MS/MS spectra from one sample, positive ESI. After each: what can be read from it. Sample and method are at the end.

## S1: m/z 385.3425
strong (>30%): 116.0707 [C5H10NO2+] 214.1804 [C12H24NO2+] 385.3430 [C22H45N2O3+ (precursor)]
weak (<5%): 81.0700 84.0446 102.0551 105.0698 109.1015 121.1012 325.3223 [C20H41N2O+ (C2H4O2 lost)]
-> Likely formula C22H44N2O3 ([M+H]+, ion C22H45N2O3+). It comes off at 544 s.

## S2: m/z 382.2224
strong (>30%): 107.0857 [C8H11+] 173.1327 [C13H17+] 187.1482 [C14H19+] 225.1644 [C17H21+] 243.1745 [C17H23O+] 259.1698 [C17H23O2+] 269.1536 [C18H21O2+] 287.1645 [C18H23O3+ (C2H9NO3 lost)] 301.1800 [C19H25O3+ (CH7NO3 lost)] 305.1757 [C18H25O4+ (C2H7NO2 lost)] 315.1591 [C19H23O4+ (CH9NO2 lost)] 319.1908 [C19H27O4+ (CH5NO2 lost)] 329.1740 333.1701 [C19H25O5+ (CH7NO lost)] 347.1852 [C20H27O5+ (H2O + NH3 lost)] 347.2230 365.1956 [C20H29O6+ (NH3 lost)]
medium (5-30%): 119.0857 [C9H11+]
-> Likely formula C20H28O6 ([M+NH4]+, ion C20H32NO6+). It comes off at 545 s.

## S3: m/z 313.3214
strong (>30%): 142.1592 [C9H20N+] 172.1698 [C10H22NO+] 313.3217 [C19H41N2O+ (precursor)]
weak (<5%): 130.1591 184.1696
-> Likely formula C19H40N2O ([M+H]+, ion C19H41N2O+). It comes off at 547 s.
Structure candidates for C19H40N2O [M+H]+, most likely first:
0.10 CCCCCCCCNCCC(=O)NCCCCCCCC (in silico)
0.90 other

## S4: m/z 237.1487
strong (>30%): 177.1276 [C12H17O+ (C2H4O2 lost)] 205.1226 [C13H17O2+ (CH4O lost)] 209.1174 [C12H17O3+ (C2H4 lost)]
medium (5-30%): 83.0493 [C5H7O+] 111.0442 [C6H7O2+] 125.0599 [C7H9O2+] 149.1326 [C11H17+ (C3H4O3 lost)] 153.0548 [C8H9O3+ (C6H12 lost)] 159.1171 [C12H15+ (C2H6O3 lost)] 163.1119 [C11H15O+ (C3H6O2 lost)] 181.0497 181.1224 [C11H17O2+ (C3H4O lost)] 191.1068 [C12H15O2+ (C2H6O lost)] 195.1017 [C11H15O3+ (C3H6 lost)] 237.1479 [C14H21O3+ (precursor)]
weak (<5%): 121.1013 [C9H13+] 145.1014 [C11H13+ (C3H8O3 lost)] 187.1118 [C13H15O+ (CH6O2 lost)]
-> The ion is C14H21O3+. It comes off at 548 s.

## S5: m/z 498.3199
strong (>30%): 184.0736 [C5H15NO4P+]
medium (5-30%): 86.0968 [C5H12N+] 93.0700 [C7H9+] 95.0493 [C6H7O+] 95.0858 [C7H11+] 104.1072 [C5H14NO+] 105.0699 [C8H9+] 107.0858 [C8H11+] 109.1013 [C8H13+] 119.0858 [C9H11+] 133.1016 [C10H13+] 135.0807 [C9H11O+] 168.0784 [C5H15NO3P+] 498.3224 [C23H49NO8P+ (precursor)]
weak (<5%): 81.0701 [C6H9+] 145.1012 [C11H13+] 149.0965 [C10H13O+] 159.1169 [C12H15+]
-> The ion is C23H49NO8P+. Class: Glycerophospholipids. It comes off at 549 s.

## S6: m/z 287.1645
strong (>30%): 149.0963 [C10H13O+] 151.0755 [C9H11O2+] 269.1541 [C18H21O2+ (H2O lost)] 287.1650 [C18H23O3+ (precursor)]
medium (5-30%): 83.0494 [C5H7O+] 93.0700 [C7H9+] 109.0650 [C7H9O+] 119.0857 [C9H11+] 121.1013 [C9H13+] 159.1169 [C12H15+] 187.1118 [C13H15O+] 189.0912 [C12H13O2+ (C6H10O lost)] 203.1070 [C13H15O2+ (C5H8O lost)] 205.1225 [C13H17O2+ (C5H6O lost)] 227.1433 [C16H19O+ (C2H4O2 lost)] 229.1223 [C15H17O2+ (C3H6O lost)] 241.1591 [C17H21O+ (CH2O2 lost)] 245.1538 [C16H21O2+ (C2H2O lost)]
-> The ion is C18H23O3+. It comes off at 552 s.

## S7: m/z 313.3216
strong (>30%): 142.1592 [C9H20N+] 172.1697 [C10H22NO+] 313.3216 [C19H41N2O+ (precursor)]
weak (<5%): 130.1592 184.1698
-> Likely formula C19H40N2O ([M+H]+, ion C19H41N2O+). It comes off at 553 s.
Structure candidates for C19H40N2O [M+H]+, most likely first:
0.10 CCCCCCCCNCCC(=O)NCCCCCCCC (in silico)
0.90 other

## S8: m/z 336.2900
strong (>30%): 98.0966 [C6H12N+] 116.1071 [C6H14NO+] 336.2901 [C21H38NO2+ (precursor)]
medium (5-30%): 116.0167 273.1854 283.1697 301.1801 318.2792 [C21H36NO+ (H2O lost)] 319.1906
weak (<5%): 81.0702 [C6H9+] 107.0857 [C8H11+] 117.0547 133.1016 [C10H13+] 163.1119 [C11H15O+] 255.1747 259.1695 261.2213 [C18H29O+ (C3H9NO lost)] 319.1540
-> Likely formula C21H37NO2 ([M+H]+, ion C21H38NO2+). It comes off at 554 s.

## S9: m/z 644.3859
strong (>30%): 104.1071 285.2426 [C17H33O3+]
medium (5-30%): 81.0700 [C6H9+] 83.0493 [C5H7O+] 85.0287 [C4H5O2+] 93.0701 [C7H9+] 95.0494 [C6H7O+] 95.0857 [C7H11+] 107.0856 [C8H11+] 109.0650 [C7H9O+] 109.1012 [C8H13+] 131.0702 [C6H11O3+] 145.1014 [C11H13+] 184.0729 [C9H12O4+•] 211.2057 [C14H27O+] 303.2537 [C17H35O4+] 480.2970 [C26H42NO7+] 540.4052
-> The ion is C29H58NO14+. It comes off at 558 s.

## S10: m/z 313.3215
strong (>30%): 142.1592 [C9H20N+] 172.1697 [C10H22NO+] 268.2637 [C17H34NO+ (C2H7N lost)] 313.3216 [C19H41N2O+ (precursor)]
weak (<5%): 81.0701 93.0699 95.0857 105.0700 107.0855 109.1015 130.1592 157.1010 181.1012 184.1698 [C11H22NO+] 213.0893 239.1428 295.1694
-> Likely formula C19H40N2O ([M+H]+, ion C19H41N2O+). It comes off at 559 s.

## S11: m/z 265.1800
strong (>30%): 247.1694 [C16H23O2+ (H2O lost)]
medium (5-30%): 145.1012 [C11H13+] 159.1169 [C12H15+] 191.1067 [C12H15O2+ (C4H10O lost)] 201.1638 [C15H21+ (CH2O2 + H2O lost)] 205.1224 [C13H17O2+ (C3H8O lost)] 219.1745 [C15H23O+ (CH2O2 lost)] 265.1802 [C16H25O3+ (precursor)]
weak (<5%): 105.0699 119.0856 131.0856 [C10H11+] 133.1012 163.1118 173.1325
-> The ion is C16H25O3+. It comes off at 562 s.

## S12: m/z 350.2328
strong (>30%): 297.1855 [C20H25O2+ (2 H2O + NH3 lost)] 315.1954 [C20H27O3+ (H2O + NH3 lost)] 333.2064 [C20H29O4+ (NH3 lost)]
medium (5-30%): 81.0702 [C6H9+] 95.0857 [C7H11+] 98.0965 116.1071 165.1274 [C11H17O+] 173.1325 [C13H17+] 213.1275 215.1434 [C15H19O+] 249.1489 [C15H21O3+] 255.1743 [C18H23O+ (C2H9NO3 lost)] 269.1901 [C19H25O+ (CH7NO3 lost)] 273.1851 [C18H25O2+ (C2H7NO2 lost)] 287.2006 [C19H27O2+ (CH5NO2 lost)] 333.1695 350.2332 [C20H32NO4+ (precursor)]
-> The ion is C20H32NO4+. It comes off at 565 s.

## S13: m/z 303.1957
strong (>30%): 303.1954 [C19H27O3+ (precursor)]
medium (5-30%): 81.0701 [C6H9+] 93.0700 [C7H9+] 95.0493 [C6H7O+] 95.0856 [C7H11+] 107.0856 [C8H11+] 119.0856 [C9H11+] 123.0805 [C8H11O+] 133.1013 [C10H13+] 135.1169 [C10H15+] 151.0755 [C9H11O2+] 161.0963 [C11H13O+] 179.1069 [C11H15O2+] 189.1275 [C13H17O+] 203.1433 [C14H19O+] 207.1379 [C13H19O2+ (C6H8O lost)] 221.1538 [C14H21O2+ (C5H6O lost)] 285.1847 [C19H25O2+ (H2O lost)]
-> The ion is C19H27O3+. It comes off at 567 s.

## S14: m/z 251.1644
strong (>30%): 173.1324 [C13H17+ (C2H6O3 lost)] 219.1379 [C14H19O2+ (CH4O lost)]
medium (5-30%): 131.0854 [C10H11+] 145.1011 [C11H13+] 191.1429 [C13H19O+ (C2H4O2 lost)]
weak (<5%): 119.0854 251.1642 [C15H23O3+ (precursor)]
-> Likely formula C15H22O3 ([M+H]+, ion C15H23O3+). It comes off at 568 s.
Structure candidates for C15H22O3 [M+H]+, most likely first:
0.06 C=C1C2CCC(C)(C)C1CCC(=O)C2C(=O)OC
0.04 3-(2-adamantyl)-2-(methoxymethyl)prop-2-enoic acid, COCC(=CC1C2CC3CC(C2)CC1C3)C(=O)O
0.90 other

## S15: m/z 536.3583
strong (>30%): 104.1071 [C5H14NO+] 536.3585 [C30H50NO7+ (precursor)]
medium (5-30%): 93.0700 [C7H9+] 95.0857 [C7H11+] 105.0699 [C8H9+] 107.0857 [C8H11+] 109.1011 [C8H13+] 119.0858 [C9H11+] 121.1015 [C9H13+] 132.1021 [C6H14NO2+] 133.1013 [C10H13+] 135.0805 [C9H11O+] 145.1014 [C11H13+] 155.0705 [C8H11O3+] 159.1169 [C12H15+] 171.1170 [C13H15+] 178.1079 [C7H16NO4+] 187.0968 [C9H15O4+]
-> The ion is C30H50NO7+. It comes off at 569 s.

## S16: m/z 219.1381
strong (>30%): 145.1013 [C11H13+ (C3H6O2 lost)] 173.1327 [C13H17+ (CH2O2 lost)] 219.1382 [C14H19O2+ (precursor)]
medium (5-30%): 105.0700 [C8H9+] 107.0857 [C8H11+] 119.0856 [C9H11+] 121.1014 [C9H13+ (C5H6O2 lost)] 131.0857 [C10H11+ (C4H8O2 lost)] 133.1012 [C10H13+ (C4H6O2 lost)] 135.0802 [C9H11O+ (C5H8O lost)] 159.0808 [C11H11O+ (C3H8O lost)] 159.1172 [C12H15+ (C2H4O2 lost)] 161.1328 [C12H17+ (C2H2O2 lost)] 163.0759 [C10H11O2+ (C4H8 lost)] 177.0913 [C11H13O2+ (C3H6 lost)] 191.1431 [C13H19O+ (CO lost)] 201.1277 [C14H17O+ (H2O lost)] 201.1638
-> The ion is C14H19O2+. It comes off at 570 s.

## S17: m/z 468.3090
strong (>30%): 104.1071 [C5H14NO+] 184.0735 [C5H15NO4P+]
medium (5-30%): 86.0966 [C5H12N+] 125.0000 [C2H6O4P+] 450.2999 468.3106 [C22H47NO7P+ (precursor)]
weak (<5%): 81.0701 95.0857 [C7H11+] 105.0700 107.0856 [C8H11+] 109.1014 119.0856 [C9H11+] 121.1014 133.1012 147.0806 165.0912 [C10H13O2+] 285.2430 365.2669
-> Fragments are those of a lysophosphatidylcholine. Mass fits LPC 14:0, C22H46NO7P, as [M+H]+. Branching and the place of the chain on the backbone are not determined. It comes off at 572 s.

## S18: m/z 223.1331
strong (>30%): 163.1118 [C11H15O+ (C2H4O2 lost)] 223.1325 [C13H19O3+ (precursor)]
medium (5-30%): 93.0700 [C7H9+] 95.0857 [C7H11+] 99.0442 [C5H7O2+] 107.0855 [C8H11+] 115.0390 [C5H7O3+] 121.1014 [C9H13+] 131.0859 [C10H11+ (C3H8O3 lost)] 135.0805 [C9H11O+ (C4H8O2 lost)] 135.1167 [C10H15+ (C3H4O3 lost)] 145.1012 [C11H13+ (C2H6O3 lost)] 149.0237 149.0963 [C10H13O+ (C3H6O2 lost)] 163.1489 167.0708 [C9H11O3+ (C4H8 lost)] 191.1066 [C12H15O2+ (CH4O lost)] 205.1227 [C13H17O2+ (H2O lost)]
-> The ion is C13H19O3+. It comes off at 573 s.

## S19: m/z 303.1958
strong (>30%): 203.1068 [C13H15O2+] 285.1851 [C19H25O2+ (H2O lost)] 303.1958 [C19H27O3+ (precursor)]
medium (5-30%): 81.0701 [C6H9+] 95.0857 [C7H11+] 107.0857 [C8H11+] 119.0856 [C9H11+] 121.1014 [C9H13+] 123.0806 [C8H11O+] 133.1014 [C10H13+] 145.1013 [C11H13+] 159.1170 [C12H15+] 161.0964 [C11H13O+] 229.1227 [C15H17O2+ (C4H10O lost)] 243.1382 [C16H19O2+ (C3H8O lost)] 257.1905 [C18H25O+ (CH2O2 lost)] 271.1325 285.1489
-> The ion is C19H27O3+. It comes off at 578 s.

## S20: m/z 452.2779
strong (>30%): 311.2585 [C19H35O3+]
medium (5-30%): 81.0702 [C6H9+] 83.0859 [C6H11+] 93.0701 [C7H9+] 95.0858 [C7H11+] 105.0701 [C8H9+] 107.0857 [C8H11+] 109.0650 [C7H9O+] 109.1013 [C8H13+] 119.0857 [C9H11+] 121.1014 [C9H13+] 123.1171 [C9H15+] 133.1017 [C10H13+] 135.0804 [C9H11O+] 135.1169 [C10H15+] 145.1012 [C11H13+] 280.2653 371.2231 [C19H34NO4P+•]
-> [M+H]+ of LPE 16:1, C21H42NO7P (rule-based lipid annotation). The chain is known only by its carbons and double bonds. It comes off at 579 s.

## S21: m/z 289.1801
strong (>30%): 151.1120 [C10H15O+] 271.1694 [C18H23O2+ (H2O lost)] 289.1812 [C18H25O3+ (precursor)]
medium (5-30%): 81.0702 [C6H9+] 83.0858 [C6H11+] 95.0856 [C7H11+] 107.0856 [C8H11+] 119.0856 [C9H11+] 123.1169 [C9H15+] 145.1013 [C11H13+] 171.1171 [C13H15+] 187.1121 [C13H15O+] 189.1279 [C13H17O+] 205.1225 [C13H17O2+ (C5H8O lost)] 215.1075 [C14H15O2+ (C4H10O lost)] 229.1590 [C16H21O+ (C2H4O2 lost)] 231.1384 [C15H19O2+ (C3H6O lost)] 243.1748 [C17H23O+ (CH2O2 lost)]
-> The ion is C18H25O3+. It comes off at 582 s.

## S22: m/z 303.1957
strong (>30%): 303.1958 [C19H27O3+ (precursor)]
medium (5-30%): 95.0856 [C7H11+] 107.0857 [C8H11+] 123.0806 [C8H11O+] 133.1013 [C10H13+] 151.0756 [C9H11O2+] 161.0963 [C11H13O+] 179.1069 [C11H15O2+] 189.1276 [C13H17O+] 207.1382 [C13H19O2+ (C6H8O lost)] 285.1852 [C19H25O2+ (H2O lost)]
weak (<5%): 81.0701 [C6H9+] 95.0493 [C6H7O+] 109.1014 [C8H13+] 119.0857 [C9H11+] 135.1170 [C10H15+] 159.1169 [C12H15+] 229.1225 [C15H17O2+ (C4H10O lost)]
-> The ion is C19H27O3+. It comes off at 587 s.

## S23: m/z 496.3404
strong (>30%): 104.1071 [C5H14NO+] 184.0735 [C5H15NO4P+]
medium (5-30%): 86.0966 [C5H12N+] 124.9999 [C2H6O4P+] 478.3293 [C24H49NO6P+ (H2O lost)] 496.3405 [C24H51NO7P+ (precursor)]
weak (<5%): 313.2739
-> Fragments are those of a lysophosphatidylcholine. Mass fits LPC 16:0, C24H50NO7P, as [M+H]+. It comes off at 605 s.

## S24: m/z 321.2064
strong (>30%): 191.1433 [C13H19O+] 219.1383 [C14H19O2+] 289.1799 [C18H25O3+ (CH4O lost)] 303.2538 321.2072 [C19H29O4+ (precursor)]
medium (5-30%): 81.0701 [C6H9+] 95.0856 [C7H11+] 97.0285 [C5H5O2+] 107.0856 [C8H11+] 109.1014 [C8H13+] 119.0856 [C9H11+] 121.1012 [C9H13+] 133.1014 [C10H13+] 135.0806 [C9H11O+] 135.1171 [C10H15+] 147.1172 [C11H15+] 247.1896 303.1966 [C19H27O3+ (H2O lost)]
-> The ion is C19H29O4+. It comes off at 605 s.

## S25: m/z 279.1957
strong (>30%): 247.1696 [C16H23O2+ (CH4O lost)] 279.1967 [C17H27O3+ (precursor)]
medium (5-30%): 107.0857 [C8H11+] 121.1012 [C9H13+] 145.1013 [C11H13+] 149.0237 159.1172 [C12H15+] 163.1118 [C11H15O+] 201.1640 [C15H21+ (C2H6O3 lost)] 205.1226 [C13H17O2+ (C4H10O lost)] 205.1588 [C14H21O+ (C3H6O2 lost)] 219.1746 [C15H23O+ (C2H4O2 lost)] 229.1591 [C16H21O+ (CH6O2 lost)]
weak (<5%): 95.0856 [C7H11+] 109.1013 [C8H13+] 135.1168 [C10H15+] 191.1070 [C12H15O2+ (C5H12O lost)] 261.1852 [C17H25O2+ (H2O lost)]
-> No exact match. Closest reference: Methyl jasmonate, CCC=CCC1C(=O)CCC1CC(=O)OC ([M+H]+ 225.1485), shifted by +54.0470 (+C4H6). Ion C17H27O3+, neutral C17H26O3. The formula is firmer than the structure. It comes off at 605 s.

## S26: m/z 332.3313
strong (>30%): 91.0543 [C7H7+] 332.3315 [C23H42N+ (precursor)]
medium (5-30%): 240.2688 [C16H34N+ (C7H8 lost)]
weak (<5%): 105.0700 [C8H9+] 117.0549 119.0855 149.0962 195.1382 201.1277 258.1858 269.1913 297.1854 314.2489 315.1956
-> [M]+ of C23H42N: Benzyl-dimethyl-tetradecylammonium, CCCCCCCCCCCCCC[N+](C)(C)Cc1ccccc1, or an isomer much like it. It comes off at 609 s.
Structure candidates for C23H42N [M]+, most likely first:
0.96 Benzyl-dimethyl-tetradecylammonium, CCCCCCCCCCCCCC[N+](C)(C)Cc1ccccc1
0.04 other

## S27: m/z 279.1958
strong (>30%): 247.1696 [C16H23O2+ (CH4O lost)]
medium (5-30%): 145.1013 [C11H13+] 159.1170 [C12H15+] 191.1067 [C12H15O2+ (C5H12O lost)] 201.1640 [C15H21+ (C2H6O3 lost)] 205.1226 [C13H17O2+ (C4H10O lost)] 219.1743 [C15H23O+ (C2H4O2 lost)] 279.1961 [C17H27O3+ (precursor)]
weak (<5%): 81.0701 [C6H9+] 95.0857 [C7H11+] 107.0857 [C8H11+] 119.0856 [C9H11+] 131.0857 [C10H11+] 133.1014 [C10H13+] 149.0235 163.1120 [C11H15O+] 173.1326 [C13H17+] 247.1297
-> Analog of Methyl jasmonate (CCC=CCC1C(=O)CCC1CC(=O)OC); mass difference +54.0470, +C4H6. Ion C17H27O3+, neutral C17H26O3. The link is tentative. It comes off at 617 s.

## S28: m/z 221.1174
strong (>30%): 161.0963 [C11H13O+ (C2H4O2 lost)] 165.0549 [C9H9O3+ (C4H8 lost)] 179.1069 [C11H15O2+ (C2H2O lost)] 221.1175 [C13H17O3+ (precursor)]
medium (5-30%): 137.0600 [C8H9O2+ (C5H8O lost)] 175.1120 [C12H15O+ (CH2O2 lost)] 193.1225 [C12H17O2+ (CO lost)] 203.1068 [C13H15O2+ (H2O lost)]
weak (<5%): 105.0700 133.1012
-> The ion is C13H17O3+. It comes off at 617 s.

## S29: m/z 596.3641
strong (>30%): 109.0286 [C6H5O2+] 127.0391 [C6H7O3+]
medium (5-30%): 81.0338 [C5H5O+] 81.0702 [C6H9+] 95.0856 [C7H11+] 109.1013 [C8H13+] 131.0858 [C10H11+] 159.1171 [C12H15+] 169.0498 [C8H9O4+] 171.1171 [C13H15+] 173.1327 [C13H17+] 183.1746 [C12H23O+] 187.0603 [C8H11O5+] 229.0710 [C10H13O6+] 257.1023 [C12H17O6+] 287.2009 [C19H27O2+] 397.2589 457.2799
-> Likely formula C28H50O12 ([M+NH4]+, ion C28H54NO12+). Class: Saccharolipids. It comes off at 617 s.
Structure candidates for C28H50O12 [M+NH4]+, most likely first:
0.07 Ustilipid F3, CCCCCCCCCCCCCC(=O)OC1C(OC(C)=O)C(CO)OC(OCC(O)C(O)CO)C1OC(C)=O
0.03 CCCCCCCCCCCCCC(=O)OC1C(O)C(COC(C)=O)OC(OCC(O)C(O)CO)C1OC(C)=O (in silico)
0.90 other

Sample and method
Source given for the study: Ocean Environmental Samples
Acquired on: Q Exactive
Method: Q Exactive LC-MS
Title: 220420 PlumesBlooms EnvMetabOrbi
MassIVE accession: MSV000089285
